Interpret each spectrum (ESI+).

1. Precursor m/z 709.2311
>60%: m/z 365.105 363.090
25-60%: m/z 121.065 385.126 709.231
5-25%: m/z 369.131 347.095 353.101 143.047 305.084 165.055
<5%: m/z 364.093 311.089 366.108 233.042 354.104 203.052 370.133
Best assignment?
[M+Na]+ of Excelside b (C31H42O17); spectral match. CC=C1C(OC2OC(COC3OC(CO)C(O)C(O)C3O)C(O)C(O)C2O)OC=C(C(=O)OC)C1CC(=O)OCCc1ccc(O)cc1 Regioisomers cannot be ruled out by MS2. Compound class: Lipids and lipid-like molecules / Prenol lipids. Observed at 3.4 min.
Annotated peaks: 121.065: C8H9O+; 143.047: C8H8NaO+; 165.055: C9H9O3+; 203.052: C6H12NaO6+; 305.084: C10H18NaO9+; 347.095: C12H20NaO10+; 353.101: C18H18NaO6+; 363.090: C12H20NaO11+; 365.105: C12H22NaO11+; 369.131: C19H22NaO6+; 385.126: C19H22NaO7+; 709.231: C31H42NaO17+ precursor

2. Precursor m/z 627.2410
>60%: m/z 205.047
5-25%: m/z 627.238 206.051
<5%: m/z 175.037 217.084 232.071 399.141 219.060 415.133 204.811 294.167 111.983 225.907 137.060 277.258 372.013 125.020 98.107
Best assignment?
Ion C31H40NaO12+, likely [M+Na]+ of C31H40O12; structure open. Likely class: Dibenzylbutane lignans. Confidence 0.95. Observed at 3.4 min.
Candidates for C31H40O12 [M+Na]+, with the chance of each: 0.16 COc1cc(C(O)C(CO)Oc2c(OC)cc(C(O)C(CO)Oc3ccc(CCCO)cc3OC)cc2OC)ccc1O (in silico); 0.15 COc1cc(C(O)C(CO)Oc2ccc(C(O)C(CO)Oc3c(OC)cc(CCCO)cc3OC)cc2OC)ccc1O; 0.69 not listed
Annotated peaks: 205.047: C9H10NaO4+; 627.238: C31H40NaO12+ precursor

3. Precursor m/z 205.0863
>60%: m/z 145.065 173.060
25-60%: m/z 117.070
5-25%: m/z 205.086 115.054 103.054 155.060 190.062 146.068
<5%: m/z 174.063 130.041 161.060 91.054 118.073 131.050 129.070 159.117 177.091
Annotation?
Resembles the [M+H-H2O]+ spectrum of Sinapyl alcohol (COc1cc(C=CCO)cc(OC)c1O, m/z 193.0859); the precursor differs by +C. That gives C12H13O3+. Observed at 2.8 min.
Annotated peaks: 91.054: C7H7+; 103.054: C8H7+; 115.054: C9H7+ (loss of C3H6O3); 117.070: C9H9+ (loss of C3H4O3); 129.070: C10H9+ (loss of C2H4O3); 131.050: C9H7O+ (loss of C3H6O2); 145.065: C10H9O+ (loss of C2H4O2); 161.060: C10H9O2+ (loss of C2H4O); 173.060: C11H9O2+ (loss of CH4O); 177.091: C11H13O2+ (loss of CO); 205.086: C12H13O3+ precursor

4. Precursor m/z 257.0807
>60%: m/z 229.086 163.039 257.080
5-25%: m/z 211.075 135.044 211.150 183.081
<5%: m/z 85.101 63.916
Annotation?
The ion is C15H13O4+. Confidence 1.00. Observed at 3.1 min.
Annotated peaks: 135.044: C8H7O2+; 163.039: C9H7O3+ (loss of C6H6O); 183.081: C13H11O+ (loss of C2H2O3); 211.075: C14H11O2+ (loss of CH2O2); 229.086: C14H13O3+ (loss of CO); 257.080: C15H13O4+ precursor

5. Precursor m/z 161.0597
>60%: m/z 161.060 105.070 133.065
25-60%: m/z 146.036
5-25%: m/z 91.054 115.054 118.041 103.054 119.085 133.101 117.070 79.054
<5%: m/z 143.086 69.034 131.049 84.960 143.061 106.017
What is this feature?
The ion is C10H9O2+. Confidence 1.00. Observed at 3.1 min.
Annotated peaks: 69.034: C4H5O+ (loss of C6H4O); 79.054: C6H7+ (loss of C4H2O2); 91.054: C7H7+ (loss of C3H2O2); 103.054: C8H7+ (loss of C2H2O2); 105.070: C8H9+ (loss of C2O2); 115.054: C9H7+ (loss of CH2O2); 117.070: C9H9+ (loss of CO2); 118.041: C8H6O+•; 131.049: C9H7O+ (loss of CH2O); 133.065: C9H9O+ (loss of CO); 146.036: C9H6O2+•; 161.060: C10H9O2+ precursor

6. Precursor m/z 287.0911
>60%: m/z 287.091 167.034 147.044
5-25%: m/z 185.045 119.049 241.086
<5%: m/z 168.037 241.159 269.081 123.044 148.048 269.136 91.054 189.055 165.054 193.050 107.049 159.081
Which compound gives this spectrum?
Neutral formula C16H14O5 ([M+H]+); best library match Sakuranetin, SMILES c1c(OC)cc2c(c1O)C(=O)CC(c1ccc(O)cc1)O2. Observed at 3.3 min.
Annotated peaks: 91.054: C7H7+ benzyl/tropylium; 119.049: C8H7O+; 123.044: C7H7O2+; 147.044: C9H7O2+; 167.034: C8H7O4+; 189.055: C11H9O3+ (loss of C5H6O2); 193.050: C10H9O4+ (*C1CC(=O)c2c(O)cc(OC)cc2O1); 287.091: C16H15O5+ precursor

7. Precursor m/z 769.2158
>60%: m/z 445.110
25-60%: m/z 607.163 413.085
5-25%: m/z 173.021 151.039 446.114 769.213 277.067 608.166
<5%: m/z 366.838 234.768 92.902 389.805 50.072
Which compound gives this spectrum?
Ion C32H42NaO20+, likely [M+Na]+ of C32H42O20; structure open. Likely class: Tannins. Confidence 0.95. Observed at 3.1 min.
Candidates for C32H42O20 [M+Na]+, with the chance of each: 0.18 COC(=O)CC1C(C(=O)OC)=COC(OC2OC(CO)C(O)C(O)C2O)C1=CCOC(=O)c1ccc(OC2OC(CO)C(O)C(O)C2O)c(OC)c1 (in silico); 0.82 not listed
Annotated peaks: 151.039: C8H7O3+; 173.021: C8H6NaO3+; 277.067: C12H14NaO6+; 413.085: C19H18NaO9+; 445.110: C20H22NaO10+; 607.163: C26H32NaO15+; 769.213: C32H42NaO20+ precursor

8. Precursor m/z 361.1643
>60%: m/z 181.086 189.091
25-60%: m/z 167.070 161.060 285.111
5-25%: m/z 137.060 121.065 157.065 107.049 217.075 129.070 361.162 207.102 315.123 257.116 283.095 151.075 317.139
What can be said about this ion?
The ion is C20H25O6+. Confidence 1.00. Observed at 2.8 min.
Annotated peaks: 107.049: C7H7O+; 121.065: C8H9O+; 129.070: C10H9+; 137.060: C8H9O2+; 151.075: C9H11O2+; 157.065: C11H9O+; 161.060: C10H9O2+; 167.070: C9H11O3+; 181.086: C10H13O3+; 189.091: C12H13O2+; 207.102: C12H15O3+; 257.116: C16H17O3+; 315.123: C18H19O5+ (loss of C2H6O); 317.139: C18H21O5+ (loss of C2H4O); 361.162: C20H25O6+ precursor

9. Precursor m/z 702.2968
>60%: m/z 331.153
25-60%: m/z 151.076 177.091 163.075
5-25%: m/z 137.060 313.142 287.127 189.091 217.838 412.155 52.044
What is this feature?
Ion C32H48NO16+, likely [M+NH4]+ of C32H44O16; structure open. Likely class: 2-arylbenzofuran flavonoids. Confidence 0.96. Observed at 2.8 min.
Annotated peaks: 137.060: C8H9O2+; 151.076: C9H11O2+; 163.075: C10H11O2+; 177.091: C11H13O2+; 189.091: C12H13O2+; 287.127: C17H19O4+; 331.153: C19H23O5+

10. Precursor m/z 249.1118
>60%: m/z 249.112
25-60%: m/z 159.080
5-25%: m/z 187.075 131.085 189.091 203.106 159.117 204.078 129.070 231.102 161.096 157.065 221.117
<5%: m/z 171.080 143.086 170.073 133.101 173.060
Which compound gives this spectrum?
The ion is C14H17O4+. Confidence 1.00. Observed at 3.0 min.
Annotated peaks: 129.070: C10H9+; 131.085: C10H11+; 133.101: C10H13+; 143.086: C11H11+; 157.065: C11H9O+ (loss of C3H8O3); 159.080: C11H11O+ (loss of C3H6O3); 159.117: C12H15+ (loss of C2H2O4); 161.096: C11H13O+ (loss of C3H4O3); 170.073: C12H10O+•; 171.080: C12H11O+ (loss of C2H6O3); 173.060: C11H9O2+ (loss of C3H8O2); 187.075: C12H11O2+ (loss of C2H6O2); 189.091: C12H13O2+ (loss of C2H4O2); 203.106: C13H15O2+ (loss of CH2O2); 204.078: C12H12O3+•; 221.117: C13H17O3+ (loss of CO); 231.102: C14H15O3+ (loss of H2O); 249.112: C14H17O4+ precursor

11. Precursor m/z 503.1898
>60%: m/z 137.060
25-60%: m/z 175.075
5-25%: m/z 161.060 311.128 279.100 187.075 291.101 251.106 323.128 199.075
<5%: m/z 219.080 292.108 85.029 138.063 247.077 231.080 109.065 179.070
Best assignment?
The ion is C26H31O10+. Confidence 1.00. Observed at 3.0 min.
Annotated peaks: 137.060: C8H9O2+; 161.060: C10H9O2+; 175.075: C11H11O2+; 187.075: C12H11O2+; 199.075: C13H11O2+; 251.106: C17H15O2+; 291.101: C19H15O3+; 311.128: C19H19O4+; 323.128: C20H19O4+

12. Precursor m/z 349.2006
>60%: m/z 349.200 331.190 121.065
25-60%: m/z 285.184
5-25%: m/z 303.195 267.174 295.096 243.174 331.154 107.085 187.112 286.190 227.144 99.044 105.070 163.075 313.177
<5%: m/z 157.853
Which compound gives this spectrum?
Ion C20H29O5+, likely [M+H]+ of C20H28O5; structure open. Confidence 0.95. Observed at 3.4 min.
Annotated peaks: 99.044: C5H7O2+; 105.070: C8H9+; 107.085: C8H11+; 121.065: C8H9O+; 163.075: C10H11O2+; 187.112: C13H15O+; 227.144: C16H19O+; 243.174: C17H23O+; 267.174: C19H23O+ (loss of CH6O4); 303.195: C19H27O3+ (loss of CH2O2); 331.190: C20H27O4+ (loss of H2O); 349.200: C20H29O5+ precursor

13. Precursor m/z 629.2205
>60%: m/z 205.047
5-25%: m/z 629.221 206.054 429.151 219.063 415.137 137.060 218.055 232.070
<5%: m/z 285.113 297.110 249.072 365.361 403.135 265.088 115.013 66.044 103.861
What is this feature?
Ion C30H38NaO13+, likely [M+Na]+ of C30H38O13; structure open. Confidence 0.99. Observed at 3.3 min.
Candidates for C30H38O13 [M+Na]+, with the chance of each: 0.19 COc1cc(C(O)C(CO)Oc2c(OC)cc(C(O)C(CO)Oc3c(OC)cc(CO)cc3OC)cc2OC)ccc1O (in silico); 0.81 not listed
Annotated peaks: 137.060: C8H9O2+; 205.047: C9H10NaO4+; 219.063: C10H12NaO4+; 415.137: C20H24NaO8+; 429.151: C21H26NaO8+; 629.221: C30H38NaO13+ precursor

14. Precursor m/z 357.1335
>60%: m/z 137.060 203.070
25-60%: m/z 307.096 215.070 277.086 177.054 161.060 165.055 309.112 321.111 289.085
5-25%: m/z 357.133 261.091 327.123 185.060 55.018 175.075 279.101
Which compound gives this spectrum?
The ion is C20H21O6+. Confidence 1.00. Observed at 3.2 min.
Annotated peaks: 55.018: C3H3O+; 137.060: C8H9O2+; 161.060: C10H9O2+; 165.055: C9H9O3+; 175.075: C11H11O2+; 177.054: C10H9O3+; 185.060: C12H9O2+; 203.070: C12H11O3+; 215.070: C13H11O3+; 261.091: C18H13O2+ (loss of C2H8O4); 277.086: C18H13O3+ (loss of C2H8O3); 279.101: C18H15O3+ (loss of C2H6O3); 307.096: C19H15O4+ (loss of CH6O2); 309.112: C19H17O4+ (loss of CH4O2); 327.123: C19H19O5+ (loss of CH2O); 357.133: C20H21O6+ precursor

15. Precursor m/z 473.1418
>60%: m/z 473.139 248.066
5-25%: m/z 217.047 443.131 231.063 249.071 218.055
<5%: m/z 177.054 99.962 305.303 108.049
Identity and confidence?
The ion is C22H26NaO10+. Likely class: Organooxygen compounds. Confidence 0.99. Observed at 3.3 min.
Annotated peaks: 177.054: C10H9O3+; 217.047: C10H10NaO4+; 231.063: C11H12NaO4+; 248.066: C11H13NaO5+•; 443.131: C21H24NaO9+ (loss of CH2O); 473.139: C22H26NaO10+ precursor

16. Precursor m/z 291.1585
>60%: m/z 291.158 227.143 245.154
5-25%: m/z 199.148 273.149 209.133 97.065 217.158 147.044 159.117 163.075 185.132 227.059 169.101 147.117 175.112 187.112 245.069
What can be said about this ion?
Ion C17H23O4+, likely [M+H]+ of C17H22O4; structure open. Confidence 0.93. Observed at 3.3 min.
Annotated peaks: 97.065: C6H9O+; 147.044: C9H7O2+; 147.117: C11H15+; 159.117: C12H15+; 163.075: C10H11O2+; 169.101: C13H13+; 175.112: C12H15O+; 185.132: C14H17+; 187.112: C13H15O+; 199.148: C15H19+ (loss of C2H4O4); 209.133: C16H17+ (loss of CH6O4); 217.158: C15H21O+ (loss of C2H2O3); 227.143: C16H19O+ (loss of CH2O2 + H2O); 245.154: C16H21O2+ (loss of CH2O2); 273.149: C17H21O3+ (loss of H2O); 291.158: C17H23O4+ precursor

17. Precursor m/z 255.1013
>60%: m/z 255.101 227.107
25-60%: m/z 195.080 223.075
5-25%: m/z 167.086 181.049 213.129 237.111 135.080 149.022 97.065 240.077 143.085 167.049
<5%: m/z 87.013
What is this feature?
The ion is C16H15O3+. Confidence 1.00. Observed at 3.0 min.
Annotated peaks: 97.065: C6H9O+; 135.080: C9H11O+; 143.085: C11H11+; 167.049: C12H7O+ (loss of C4H8O2); 167.086: C13H11+ (loss of C3H4O3); 195.080: C14H11O+ (loss of C2H4O2); 223.075: C15H11O2+ (loss of CH4O); 227.107: C15H15O2+ (loss of CO); 255.101: C16H15O3+ precursor

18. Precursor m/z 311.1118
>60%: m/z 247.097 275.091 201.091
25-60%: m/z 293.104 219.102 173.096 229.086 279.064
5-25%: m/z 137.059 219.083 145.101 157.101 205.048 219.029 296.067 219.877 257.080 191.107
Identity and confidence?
The ion is C15H19O7+. Confidence 0.93. Observed at 2.8 min.
Annotated peaks: 137.059: C8H9O2+; 145.101: C11H13+; 157.101: C12H13+; 173.096: C12H13O+; 191.107: C12H15O2+; 201.091: C13H13O2+; 219.102: C13H15O3+ (loss of C2H4O4); 229.086: C14H13O3+ (loss of CH6O4); 247.097: C14H15O4+ (loss of CH2O2 + H2O); 257.080: C15H13O4+ (loss of 3 H2O); 275.091: C15H15O5+ (loss of 2 H2O)

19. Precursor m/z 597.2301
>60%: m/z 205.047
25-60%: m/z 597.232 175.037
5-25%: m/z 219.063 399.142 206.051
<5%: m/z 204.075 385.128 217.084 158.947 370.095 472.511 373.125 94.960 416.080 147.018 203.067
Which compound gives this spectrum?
Ion C30H38NaO11+, likely [M+Na]+ of C30H38O11; structure open. Likely class: Dibenzylbutane lignans. Confidence 0.93. Observed at 3.2 min.
Annotated peaks: 175.037: C8H8NaO3+; 205.047: C9H10NaO4+; 219.063: C10H12NaO4+; 399.142: C20H24NaO7+; 597.232: C30H38NaO11+ precursor

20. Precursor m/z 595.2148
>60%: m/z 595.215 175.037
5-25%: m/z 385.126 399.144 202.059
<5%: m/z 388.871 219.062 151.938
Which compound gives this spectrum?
Ion C30H36NaO11+, likely [M+Na]+ of C30H36O11; structure open. Confidence 0.98. Observed at 3.1 min.
Candidates for C30H36O11 [M+Na]+, with the chance of each: 0.13 COc1cc(C(O)C(CO)Oc2ccc(C(O)C(CO)Oc3ccc(C=CCO)cc3OC)cc2OC)ccc1O (in silico); 0.06 COc1cc(C(O)C(CO)Oc2c(OC)cc(C3Oc4c(O)cc(CCCO)cc4C3CO)cc2OC)ccc1O (in silico); 0.03 COc1cc(C(O)C(CO)Oc2ccc(C3OC(c4ccc(O)c(OC)c4)C(CO)C3CO)cc2OC)ccc1O; 0.03 COc1ccc(C(O)C(CO)Oc2c(OC)cc(C3Oc4c(O)cc(CCCO)cc4C3CO)cc2OC)cc1O; 0.75 not listed
Annotated peaks: 175.037: C8H8NaO3+; 219.062: C10H12NaO4+; 385.126: C19H22NaO7+; 399.144: C22H23O7+; 595.215: C30H36NaO11+ precursor

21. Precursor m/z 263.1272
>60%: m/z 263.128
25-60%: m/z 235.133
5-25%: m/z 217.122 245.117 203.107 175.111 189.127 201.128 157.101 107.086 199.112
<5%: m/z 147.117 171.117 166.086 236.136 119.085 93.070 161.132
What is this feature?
Level 3: related to the [M+H]+ ion of Terrecyclic Acid, C=C1C(=O)CC2C3CCC(C(=O)O)C12CC3(C)C, with +O -H2 (+13.9793 Da). Ion C15H19O4+, neutral C15H18O4. Treat the relationship as a lead only. Observed at 3.1 min.
Annotated peaks: 93.070: C7H9+; 107.086: C8H11+; 119.085: C9H11+; 147.117: C11H15+; 157.101: C12H13+; 161.132: C12H17+; 171.117: C13H15+ (loss of C2H4O4); 175.111: C12H15O+ (loss of C3H4O3); 189.127: C13H17O+ (loss of C2H2O3); 199.112: C14H15O+ (loss of CH2O2 + H2O); 201.128: C14H17O+ (loss of CH2O3); 203.107: C13H15O2+ (loss of C2H4O2); 217.122: C14H17O2+ (loss of CH2O2); 235.133: C14H19O3+ (loss of CO); 245.117: C15H17O3+ (loss of H2O); 263.128: C15H19O4+ precursor

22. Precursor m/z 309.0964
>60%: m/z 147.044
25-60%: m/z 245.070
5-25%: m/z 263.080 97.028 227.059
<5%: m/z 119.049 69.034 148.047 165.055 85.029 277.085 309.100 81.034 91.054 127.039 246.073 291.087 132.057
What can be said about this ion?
The ion is C15H17O7+. Confidence 0.98. Observed at 3.2 min.
Annotated peaks: 69.034: C4H5O+; 97.028: C5H5O2+; 119.049: C8H7O+; 147.044: C9H7O2+; 165.055: C9H9O3+; 309.100: C15H17O7+ precursor

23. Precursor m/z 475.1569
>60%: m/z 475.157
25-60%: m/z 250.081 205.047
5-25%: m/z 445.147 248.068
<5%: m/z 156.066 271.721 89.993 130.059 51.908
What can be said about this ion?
Ion C22H28NaO10+, likely [M+Na]+ of C22H28O10; structure open. Confidence 0.96. Observed at 2.9 min.
Annotated peaks: 205.047: C9H10NaO4+; 248.068: C13H12O5+•; 250.081: C11H15NaO5+•; 445.147: C21H26NaO9+ (loss of CH2O); 475.157: C22H28NaO10+ precursor

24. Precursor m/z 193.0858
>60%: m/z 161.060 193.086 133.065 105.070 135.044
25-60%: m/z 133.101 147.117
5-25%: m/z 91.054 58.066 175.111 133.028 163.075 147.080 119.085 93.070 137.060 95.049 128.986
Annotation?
The ion is C11H13O3+. Confidence 1.00. Observed at 3.1 min.
Annotated peaks: 91.054: C7H7+; 93.070: C7H9+; 95.049: C6H7O+ (loss of C5H6O2); 105.070: C8H9+ (loss of C3H4O3); 119.085: C9H11+ (loss of C2H2O3); 133.028: C8H5O2+ (loss of C3H8O); 133.065: C9H9O+ (loss of C2H4O2); 135.044: C8H7O2+ (loss of C3H6O); 137.060: C8H9O2+ (loss of C3H4O); 147.080: C10H11O+ (loss of CH2O2); 161.060: C10H9O2+ (loss of CH4O); 163.075: C10H11O2+ (loss of CH2O); 193.086: C11H13O3+ precursor

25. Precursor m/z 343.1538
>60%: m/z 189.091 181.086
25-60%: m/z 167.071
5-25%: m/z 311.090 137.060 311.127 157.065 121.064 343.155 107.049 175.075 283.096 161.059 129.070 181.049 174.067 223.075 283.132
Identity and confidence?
The ion is C20H23O5+. Confidence 1.00. Observed at 3.0 min.
Annotated peaks: 107.049: C7H7O+; 121.064: C8H9O+; 129.070: C10H9+; 137.060: C8H9O2+; 157.065: C11H9O+; 161.059: C10H9O2+; 167.071: C9H11O3+; 174.067: C11H10O2+•; 175.075: C11H11O2+; 181.049: C9H9O4+; 181.086: C10H13O3+; 189.091: C12H13O2+; 223.075: C15H11O2+; 283.096: C17H15O4+ (loss of C3H8O); 311.127: C19H19O4+ (loss of CH4O); 343.155: C20H23O5+ precursor

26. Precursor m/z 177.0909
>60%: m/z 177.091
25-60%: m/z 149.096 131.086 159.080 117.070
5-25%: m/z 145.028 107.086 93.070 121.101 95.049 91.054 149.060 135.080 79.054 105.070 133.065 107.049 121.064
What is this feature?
The ion is C11H13O2+. Confidence 1.00. Observed at 3.1 min.
Annotated peaks: 79.054: C6H7+ (loss of C5H6O2); 91.054: C7H7+ (loss of C4H6O2); 93.070: C7H9+ (loss of C4H4O2); 95.049: C6H7O+ (loss of C5H6O); 105.070: C8H9+ (loss of C3H4O2); 107.049: C7H7O+ (loss of C4H6O); 107.086: C8H11+ (loss of C3H2O2); 117.070: C9H9+ (loss of C2H4O2); 121.064: C8H9O+ (loss of C3H4O); 121.101: C9H13+ (loss of C2O2); 131.086: C10H11+ (loss of CH2O2); 133.065: C9H9O+ (loss of C2H4O); 135.080: C9H11O+ (loss of C2H2O); 149.060: C9H9O2+ (loss of C2H4); 149.096: C10H13O+ (loss of CO); 159.080: C11H11O+ (loss of H2O); 177.091: C11H13O2+ precursor

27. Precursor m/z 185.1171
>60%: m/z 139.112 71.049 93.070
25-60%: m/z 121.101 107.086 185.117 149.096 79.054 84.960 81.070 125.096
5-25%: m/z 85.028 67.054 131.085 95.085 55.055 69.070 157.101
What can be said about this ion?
Ion C10H17O3+, likely [M+H]+ of C10H16O3; structure open. Confidence 0.74. Observed at 3.0 min.
Annotated peaks: 55.055: C4H7+; 67.054: C5H7+; 69.070: C5H9+; 71.049: C4H7O+; 79.054: C6H7+; 81.070: C6H9+; 85.028: C4H5O2+; 93.070: C7H9+ (loss of C3H8O3); 95.085: C7H11+ (loss of C3H6O3); 107.086: C8H11+ (loss of C2H6O3); 121.101: C9H13+ (loss of CH2O2 + H2O); 125.096: C8H13O+ (loss of C2H4O2); 131.085: C10H11+ (loss of 3 H2O); 139.112: C9H15O+ (loss of CH2O2); 149.096: C10H13O+ (loss of 2 H2O); 185.117: C10H17O3+ precursor

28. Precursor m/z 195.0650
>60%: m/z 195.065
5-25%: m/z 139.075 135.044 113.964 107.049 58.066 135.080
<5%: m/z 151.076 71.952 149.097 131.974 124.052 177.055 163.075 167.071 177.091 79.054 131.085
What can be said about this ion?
The ion is C10H11O4+. Confidence 0.99. Observed at 2.9 min.
Annotated peaks: 79.054: C6H7+; 107.049: C7H7O+ (loss of C3H4O3); 124.052: C7H8O2+•; 135.044: C8H7O2+ (loss of C2H4O2); 139.075: C8H11O2+ (loss of C2O2); 151.076: C9H11O2+ (loss of CO2); 167.071: C9H11O3+ (loss of CO); 177.055: C10H9O3+ (loss of H2O); 195.065: C10H11O4+ precursor

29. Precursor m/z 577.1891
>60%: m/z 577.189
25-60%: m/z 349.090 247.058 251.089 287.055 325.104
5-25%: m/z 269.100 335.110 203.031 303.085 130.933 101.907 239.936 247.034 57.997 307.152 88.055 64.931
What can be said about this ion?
Ion C26H34NaO13+, likely [M+Na]+ of C26H34O13; structure open. Confidence 0.94. Observed at 3.3 min.
Annotated peaks: 203.031: C9H8NaO4+; 247.058: C11H12NaO5+; 251.089: C11H16NaO5+; 269.100: C11H18NaO6+; 287.055: C15H11O6+; 303.085: C14H16NaO6+; 307.152: C15H24NaO5+; 325.104: C17H18NaO5+; 335.110: C15H20NaO7+; 349.090: C15H18NaO8+; 577.189: C26H34NaO13+ precursor

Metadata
Source given for the study: C57BL/6N
Acquired on: Q Exactive
Latitude and longitude as deposited: 42.06 N, 87.67 W
Material: rodent bedding
Extract: methanol-water (1:1)
Method: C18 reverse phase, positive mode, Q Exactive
Time: surgery
Project: ONR Primary - Stool
Repository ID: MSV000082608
